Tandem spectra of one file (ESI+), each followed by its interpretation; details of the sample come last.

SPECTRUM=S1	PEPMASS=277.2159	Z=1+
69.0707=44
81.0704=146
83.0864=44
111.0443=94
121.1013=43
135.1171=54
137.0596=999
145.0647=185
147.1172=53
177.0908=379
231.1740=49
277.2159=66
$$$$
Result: Ion formula C18H29O2+; adduct and structure open. (p = 1.00). Elutes at 1438 s.
Peak assignments: 69.0707 C5H9+ | 81.0704 C6H9+ (loss of C12H20O2) | 83.0864 C6H11+ (loss of C12H18O2) | 111.0443 C6H7O2+ (loss of C12H22) | 121.1013 C9H13+ (loss of C9H16O2) | 135.1171 C10H15+ (loss of C8H14O2) | 137.0596 C8H9O2+ (loss of C10H20) | 145.0647 C10H9O+ (loss of C8H20O) | 147.1172 C11H15+ (loss of C7H14O2) | 177.0908 C11H13O2+ (loss of C7H16) | 277.2159 C18H29O2+ precursor

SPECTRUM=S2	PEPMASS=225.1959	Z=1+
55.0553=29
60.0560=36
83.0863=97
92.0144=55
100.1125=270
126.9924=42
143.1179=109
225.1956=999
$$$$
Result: Dicyclohexylurea, O=C(NC1CCCCC1)NC1CCCCC1; C13H24N2O, [M+H]+. No standard was run. Class: Organic carbonic acids and derivatives. (p = 0.95). Elutes at 1395 s.
Chance of each structure for C13H24N2O [M+H]+: Dicyclohexylurea, O=C(NC1CCCCC1)NC1CCCCC1, p=0.95 | something else, p=0.05
Peak assignments: 55.0553 C4H7+ (loss of C9H18N2O) | 83.0863 C6H11+ (loss of C7H14N2O) | 100.1125 C6H14N+ (loss of C7H11NO) | 143.1179 C7H15N2O+ (loss of C6H10) | 225.1956 C13H25N2O+ precursor

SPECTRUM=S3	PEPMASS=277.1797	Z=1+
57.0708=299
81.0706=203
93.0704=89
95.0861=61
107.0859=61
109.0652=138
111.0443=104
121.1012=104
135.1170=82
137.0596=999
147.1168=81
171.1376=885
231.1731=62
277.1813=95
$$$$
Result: Ion formula C17H25O3+; adduct and structure open. (p = 0.99). Elutes at 1430 s.
Peak assignments: 57.0708 C4H9+ | 81.0706 C6H9+ (loss of C11H16O3) | 93.0704 C7H9+ (loss of C10H16O3) | 95.0861 C7H11+ (loss of C10H14O3) | 107.0859 C8H11+ (loss of C9H14O3) | 109.0652 C7H9O+ (loss of C10H16O2) | 111.0443 C6H7O2+ (loss of C11H18O) | 121.1012 C9H13+ (loss of C8H12O3) | 135.1170 C10H15+ (loss of C7H10O3) | 137.0596 C8H9O2+ (loss of C9H16O) | 147.1168 C11H15+ (loss of C6H10O3) | 171.1376 C10H19O2+ (loss of C7H6O) | 277.1813 C17H25O3+ precursor

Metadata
MS platform: Q Exactive
Sample metadata: method: iterative inclusion list acquisition; material: sewage sludge
Data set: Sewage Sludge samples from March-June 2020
